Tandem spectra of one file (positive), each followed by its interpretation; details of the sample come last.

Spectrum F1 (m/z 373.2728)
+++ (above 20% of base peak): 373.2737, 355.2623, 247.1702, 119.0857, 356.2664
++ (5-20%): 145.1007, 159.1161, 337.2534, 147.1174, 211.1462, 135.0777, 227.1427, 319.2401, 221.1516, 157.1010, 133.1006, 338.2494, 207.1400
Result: Composition C24H37O3+; not identified further. Retention time: 4.9 min.
Assigned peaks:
  119.0857: C9H11+
  133.1006: C10H13+
  145.1007: C11H13+
  147.1174: C11H15+
  157.1010: C12H13+
  159.1161: C12H15+
  227.1427: C16H19O+
  247.1702: C16H23O2+
  319.2401: C24H31+ (loss of 3 H2O)
  337.2534: C24H33O+ (loss of 2 H2O)
  355.2623: C24H35O2+ (loss of H2O)
  373.2737: C24H37O3+ (precursor)

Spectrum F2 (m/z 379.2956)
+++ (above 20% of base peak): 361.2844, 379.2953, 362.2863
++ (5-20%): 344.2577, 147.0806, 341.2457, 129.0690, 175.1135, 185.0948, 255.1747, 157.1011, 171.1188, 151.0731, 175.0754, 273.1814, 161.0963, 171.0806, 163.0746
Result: Ion C22H39N2O3+, likely [M+H]+ of C22H38N2O3; structure open. Retention time: 4.9 min.
Assigned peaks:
  129.0690: C10H9+
  147.0806: C10H11O+
  157.1011: C12H13+
  161.0963: C11H13O+
  163.0746: C10H11O2+
  171.0806: C12H11O+
  175.0754: C11H11O2+
  185.0948: C13H13O+
  344.2577: C22H34NO2+ (loss of H2O + NH3)
  361.2844: C22H37N2O2+ (loss of H2O)
  379.2953: C22H39N2O3+ (precursor)

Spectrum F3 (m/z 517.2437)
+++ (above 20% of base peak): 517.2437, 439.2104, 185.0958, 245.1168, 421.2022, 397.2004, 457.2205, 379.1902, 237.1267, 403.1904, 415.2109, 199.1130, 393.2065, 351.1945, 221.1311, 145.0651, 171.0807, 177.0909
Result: Ion C28H37O9+, likely [M+H]+ of C28H36O9; structure open. Retention time: 5.0 min.
Assigned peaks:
  145.0651: C10H9O+
  171.0807: C12H11O+
  177.0909: C11H13O2+
  185.0958: C13H13O+
  199.1130: C14H15O+
  221.1311: C17H17+
  237.1267: C17H17O+
  245.1168: C15H17O3+
  351.1945: C23H27O3+
  379.1902: C24H27O4+
  393.2065: C25H29O4+
  397.2004: C24H29O5+
  403.1904: C26H27O4+
  415.2109: C24H31O6+
  421.2022: C26H29O5+ (loss of C2H8O4)
  439.2104: C26H31O6+ (loss of C2H6O3)
  457.2205: C26H33O7+ (loss of C2H4O2)
  517.2437: C28H37O9+ (precursor)

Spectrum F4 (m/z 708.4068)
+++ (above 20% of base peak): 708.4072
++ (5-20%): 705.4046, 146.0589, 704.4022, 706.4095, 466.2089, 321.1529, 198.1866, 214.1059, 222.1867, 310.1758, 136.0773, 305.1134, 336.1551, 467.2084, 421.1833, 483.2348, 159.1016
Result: No annotation. Retention time: 5.1 min.

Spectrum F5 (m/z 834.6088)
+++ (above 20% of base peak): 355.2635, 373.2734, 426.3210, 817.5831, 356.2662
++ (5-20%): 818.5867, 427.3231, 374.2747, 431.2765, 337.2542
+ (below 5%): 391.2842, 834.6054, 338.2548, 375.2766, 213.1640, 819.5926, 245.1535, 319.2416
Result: Composition C48H84NO10+; not identified further. Likely class: Steroids and steroid derivatives. Retention time: 5.2 min.
Assigned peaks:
  337.2542: C24H33O+
  355.2635: C24H35O2+
  373.2734: C24H37O3+
  391.2842: C24H39O4+
  426.3210: C24H44NO5+
  431.2765: C26H39O5+
  817.5831: C48H81O10+ (loss of NH3)
  818.5867: C48H82O10+•
  834.6054: C48H84NO10+ (precursor)

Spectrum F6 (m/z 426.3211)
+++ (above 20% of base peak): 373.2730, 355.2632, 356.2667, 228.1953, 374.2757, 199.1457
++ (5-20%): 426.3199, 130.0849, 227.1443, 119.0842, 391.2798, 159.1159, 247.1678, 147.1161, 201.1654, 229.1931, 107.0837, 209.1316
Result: Composition C24H44NO5+; not identified further. Likely class: Steroids and steroid derivatives. Retention time: 5.2 min.
Assigned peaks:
  147.1161: C11H15+
  159.1159: C12H15+
  209.1316: C16H17+
  227.1443: C16H19O+
  228.1953: C13H26NO2+
  355.2632: C24H35O2+ (loss of H9NO3)
  373.2730: C24H37O3+ (loss of 2 H2O + NH3)
  426.3199: C24H44NO5+ (precursor)

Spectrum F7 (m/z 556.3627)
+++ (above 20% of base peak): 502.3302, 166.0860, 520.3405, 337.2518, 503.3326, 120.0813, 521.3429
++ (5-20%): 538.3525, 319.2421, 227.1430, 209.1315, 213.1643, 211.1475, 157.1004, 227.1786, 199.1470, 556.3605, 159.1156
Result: Formula C33H49NO6, ion [M+H]+. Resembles Phe-CA (c1ccccc1CC(NC(=O)CCC(C)C1CCC2C3C(O)CC4CC(O)CCC4(C)C3CC(O)C12C)C(=O)O) but not peak for peak; possibly an isomer. Retention time: 5.5 min.
Assigned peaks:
  120.0813: C8H10N+
  157.1004: C12H13+
  166.0860: C9H12NO2+
  199.1470: C15H19+
  209.1315: C16H17+
  211.1475: C16H19+
  213.1643: C16H21+
  227.1430: C16H19O+
  227.1786: C17H23+
  319.2421: C24H31+
  337.2518: C24H33O+
  502.3302: C33H44NO3+ (loss of 3 H2O)
  520.3405: C33H46NO4+ (loss of 2 H2O)
  556.3605: C33H50NO6+ (precursor)

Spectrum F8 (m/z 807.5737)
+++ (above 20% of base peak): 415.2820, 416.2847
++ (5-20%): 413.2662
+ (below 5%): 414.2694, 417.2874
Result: Composition C48H80NaO8+; not identified further. Likely class: Steroids and steroid derivatives. Retention time: 5.6 min.

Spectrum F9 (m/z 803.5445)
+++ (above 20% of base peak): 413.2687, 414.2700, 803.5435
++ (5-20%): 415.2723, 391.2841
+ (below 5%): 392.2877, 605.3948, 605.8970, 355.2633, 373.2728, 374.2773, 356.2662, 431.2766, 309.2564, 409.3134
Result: Composition C48H76NaO8+; not identified further. Likely class: Steroids and steroid derivatives. Retention time: 5.6 min.

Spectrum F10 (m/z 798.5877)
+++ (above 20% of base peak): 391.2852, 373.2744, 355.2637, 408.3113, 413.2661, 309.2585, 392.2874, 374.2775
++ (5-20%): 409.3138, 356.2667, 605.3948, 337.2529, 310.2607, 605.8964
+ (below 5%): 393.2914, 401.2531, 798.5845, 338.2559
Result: Composition C48H80NO8+; not identified further. This ion alone may not settle the call. Retention time: 5.6 min.
Assigned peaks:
  309.2585: C23H33+
  337.2529: C24H33O+
  355.2637: C24H35O2+
  373.2744: C24H37O3+
  391.2852: C24H39O4+
  401.2531: C21H37O7+
  408.3113: C24H42NO4+
  413.2661: C26H37O4+
  605.3948: C34H55NO8+•
  798.5845: C48H80NO8+ (precursor)

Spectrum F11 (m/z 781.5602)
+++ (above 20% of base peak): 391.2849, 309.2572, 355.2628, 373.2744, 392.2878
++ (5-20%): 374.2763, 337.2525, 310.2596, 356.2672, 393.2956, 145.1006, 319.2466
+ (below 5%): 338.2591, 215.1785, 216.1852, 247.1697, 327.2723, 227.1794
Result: Composition C48H77O8+; not identified further. Likely class: Steroids and steroid derivatives. Retention time: 5.7 min.
Assigned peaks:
  145.1006: C11H13+
  309.2572: C23H33+
  319.2466: C17H35O5+
  337.2525: C24H33O+
  355.2628: C24H35O2+
  373.2744: C24H37O3+
  391.2849: C24H39O4+

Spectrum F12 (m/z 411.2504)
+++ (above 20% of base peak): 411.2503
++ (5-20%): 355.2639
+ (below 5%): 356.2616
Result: Composition C24H36NaO4+; not identified further. This ion alone may not settle the call. Retention time: 5.7 min.

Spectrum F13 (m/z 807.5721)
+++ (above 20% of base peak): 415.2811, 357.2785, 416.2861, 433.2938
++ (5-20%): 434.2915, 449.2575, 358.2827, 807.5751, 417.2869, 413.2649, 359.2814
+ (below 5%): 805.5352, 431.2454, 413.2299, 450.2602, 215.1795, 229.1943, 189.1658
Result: Composition C48H80NaO8+; not identified further. Likely class: Steroids and steroid derivatives. Retention time: 5.9 min.
Assigned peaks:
  413.2649: C24H38NaO4+
  415.2811: C24H40NaO4+
  807.5751: C48H80NaO8+ (precursor)

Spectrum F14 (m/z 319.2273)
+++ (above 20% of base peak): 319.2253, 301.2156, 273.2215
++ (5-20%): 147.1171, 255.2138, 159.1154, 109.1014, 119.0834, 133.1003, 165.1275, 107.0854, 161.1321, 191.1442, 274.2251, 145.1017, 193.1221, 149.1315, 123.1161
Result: Composition C20H31O3+; not identified further. Likely class: Prenol lipids. Retention time: 6.0 min.
Assigned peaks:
  107.0854: C8H11+
  109.1014: C8H13+
  123.1161: C9H15+
  133.1003: C10H13+
  145.1017: C11H13+
  147.1171: C11H15+
  149.1315: C11H17+
  161.1321: C12H17+
  165.1275: C11H17O+
  191.1442: C13H19O+
  193.1221: C12H17O2+
  273.2215: C19H29O+ (loss of CH2O2)
  301.2156: C20H29O2+ (loss of H2O)
  319.2253: C20H31O3+ (precursor)

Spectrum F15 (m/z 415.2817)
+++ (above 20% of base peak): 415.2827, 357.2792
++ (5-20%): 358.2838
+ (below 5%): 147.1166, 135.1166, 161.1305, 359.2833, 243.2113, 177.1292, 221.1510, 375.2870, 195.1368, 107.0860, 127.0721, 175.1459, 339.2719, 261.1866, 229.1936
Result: Composition C24H40NaO4+; not identified further. Likely class: Steroids and steroid derivatives. Retention time: 6.1 min.
Assigned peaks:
  107.0860: C8H11+
  127.0721: C5H12NaO2+
  135.1166: C10H15+
  147.1166: C11H15+
  221.1510: C12H22NaO2+
  243.2113: C18H27+
  261.1866: C17H25O2+
  357.2792: C24H37O2+ (loss of H3NaO2)
  415.2827: C24H40NaO4+ (precursor)

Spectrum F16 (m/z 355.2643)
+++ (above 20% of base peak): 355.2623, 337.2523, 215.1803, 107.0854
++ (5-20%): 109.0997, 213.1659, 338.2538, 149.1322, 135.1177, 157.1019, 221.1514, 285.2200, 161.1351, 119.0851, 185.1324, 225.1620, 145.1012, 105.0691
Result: Composition C24H35O2+; not identified further. Likely class: Steroids and steroid derivatives. Possibly formed in the source. Retention time: 6.1 min.
Assigned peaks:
  105.0691: C8H9+
  107.0854: C8H11+
  119.0851: C9H11+
  135.1177: C10H15+
  145.1012: C11H13+
  149.1322: C11H17+
  157.1019: C12H13+
  185.1324: C14H17+
  215.1803: C16H23+
  285.2200: C20H29O+ (loss of C4H6O)
  337.2523: C24H33O+ (loss of H2O)
  355.2623: C24H35O2+ (precursor)

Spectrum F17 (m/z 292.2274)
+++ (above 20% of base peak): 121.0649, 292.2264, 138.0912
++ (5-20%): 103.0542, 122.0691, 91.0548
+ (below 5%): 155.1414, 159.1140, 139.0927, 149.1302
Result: N-[2-(4-hydroxyphenyl)ethyl]decanamide, C18H29NO2, [M+H]+, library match (level 2). SMILES CCCCCCCCCC(=O)NCCc1ccc(O)cc1 Regioisomers cannot be ruled out by MS2. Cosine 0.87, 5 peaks. Retention time: 6.2 min.
Assigned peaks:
  91.0548: C7H7+ benzyl/tropylium
  103.0542: C8H7+
  121.0649: C8H9O+
  138.0912: C8H12NO+
  292.2264: C18H30NO2+ (precursor)

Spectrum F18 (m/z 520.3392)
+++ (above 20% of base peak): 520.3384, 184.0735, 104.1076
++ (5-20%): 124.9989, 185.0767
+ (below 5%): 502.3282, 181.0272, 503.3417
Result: [M+H]+ of LPC 18:2, C26H50NO7P (rule-based lipid annotation). The chain is known only by its carbons and double bonds. Retention time: 6.5 min.
Assigned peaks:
  104.1076: C5H14NO+
  124.9989: C2H6O4P+
  184.0735: C5H15NO4P+
  502.3282: C26H49NO6P+ (loss of H2O)
  520.3384: C26H51NO7P+ (precursor)

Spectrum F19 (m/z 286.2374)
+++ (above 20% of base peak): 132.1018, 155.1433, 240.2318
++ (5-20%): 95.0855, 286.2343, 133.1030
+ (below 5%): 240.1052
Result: Ion C16H32NO3+, likely [M+H]+ of C16H31NO3; structure open. Likely class: Carboxylic acids and derivatives. Retention time: 6.6 min.
Assigned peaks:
  95.0855: C7H11+
  132.1018: C6H14NO2+
  155.1433: C10H19O+
  240.2318: C15H30NO+ (loss of CH2O2)
  286.2343: C16H32NO3+ (precursor)

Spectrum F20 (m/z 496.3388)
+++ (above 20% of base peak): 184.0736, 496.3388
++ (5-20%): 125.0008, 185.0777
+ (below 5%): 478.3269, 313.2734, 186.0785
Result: Composition C24H51NO7P+; not identified further. Likely class: Glycerophospholipids. Retention time: 6.7 min.
Assigned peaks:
  125.0008: C2H6O4P+
  184.0736: C5H15NO4P+
  496.3388: C24H51NO7P+ (precursor)

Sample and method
Organism or sample type: Homo sapiens
Mass spectrometer: maXis
Study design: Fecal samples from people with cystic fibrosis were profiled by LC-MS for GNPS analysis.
Clinical group: cystic fibrosis
Material: feces
Study: CF Fecal study
Tags: cystic fibrosis, fecal
